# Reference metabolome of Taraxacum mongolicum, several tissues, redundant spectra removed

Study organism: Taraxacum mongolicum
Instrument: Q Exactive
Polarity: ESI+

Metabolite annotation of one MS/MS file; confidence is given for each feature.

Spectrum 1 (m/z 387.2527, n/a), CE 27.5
strong (30-100%): 91.0548 [C7H7+],93.0704 [C7H9+],105.0703 [C8H9+],107.0860 [C8H11+],119.0858 [C9H11+],123.0807 [C8H11O+],131.0856 [C10H11+],133.1014 [C10H13+],139.0755 [C8H11O2+],145.1012 [C11H13+],151.0753 [C9H11O2+],165.0911 [C10H13O2+],221.1537 [C14H21O2+],387.2539 [C24H35O4+ (precursor)]
Assignment: The ion is C24H35O4+. Estimated probability 1.00.

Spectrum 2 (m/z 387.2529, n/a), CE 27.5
strong (30-100%): 81.0707 [C6H9+],91.0549 [C7H7+],93.0704 [C7H9+],105.0702 [C8H9+],107.0860 [C8H11+],119.0859 [C9H11+],123.0805 [C8H11O+],131.0856 [C10H11+],133.1014 [C10H13+],139.0754 [C8H11O2+],145.1012 [C11H13+],151.0755 [C9H11O2+],221.1535 [C14H21O2+],387.2524 [C24H35O4+ (precursor)]
Assignment: The ion is C24H35O4+. Estimated probability 1.00.

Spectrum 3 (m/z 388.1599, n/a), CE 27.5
strong (30-100%): 105.0702 [C8H9+] | medium (5-30%): 85.0290 [C4H5O2+],105.0186 [C3H5O4+],127.0391 [C6H7O3+] | weak (0-5%): 97.0288 [C5H5O2+]
Assignment: Likely formula C17H22O9 ([M+NH4]+, ion C17H26NO9+). Estimated probability 0.96.
Structure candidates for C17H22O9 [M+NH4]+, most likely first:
  CC(OC1OC(COC(=O)CC(=O)O)C(O)C(O)C1O)c1ccccc1 (in silico): 19%
  O=C(O)CC(=O)OCC1OC(OCCc2ccccc2)C(O)C(O)C1O (in silico): 3%
  none of these: 78%

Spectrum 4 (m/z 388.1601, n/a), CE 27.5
strong (30-100%): 69.0343 [C4H5O+],85.0290 [C4H5O2+],87.0083 [C3H3O3+],105.0186 [C3H5O4+],127.0391 [C6H7O3+],145.0495 [C6H9O4+] | medium (5-30%): 55.0187 [C3H3O+],81.0341 [C5H5O+],97.0289 [C5H5O2+],99.0445 [C5H7O2+],105.0703 [C8H9+],109.0287 [C6H5O2+],159.0288 [C6H7O5+],231.0499 [C9H11O7+]
Assignment: Likely formula C17H22O9 ([M+NH4]+, ion C17H26NO9+). Class: Organooxygen compounds. Estimated probability 0.99.
Structure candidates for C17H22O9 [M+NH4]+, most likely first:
  O=C(O)CC(=O)OCC1OC(OCCc2ccccc2)C(O)C(O)C1O (in silico): 15%
  none of these: 85%

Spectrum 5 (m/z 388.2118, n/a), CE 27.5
strong (30-100%): 79.0549 [C6H7+],81.0706 [C6H9+],105.0703 [C8H9+],109.1015 [C8H13+],119.0858 [C9H11+],175.1483 [C13H19+],193.1588 [C13H21O+],221.1536 [C14H21O2+] | medium (5-30%): 69.0343 [C4H5O+],95.0861 [C7H11+],125.0599 [C7H9O2+],137.0961 [C9H13O+],203.1433 [C14H19O+],219.1380 [C14H19O2+]
Assignment: The ion is C22H30NO5+. Estimated probability 0.98.
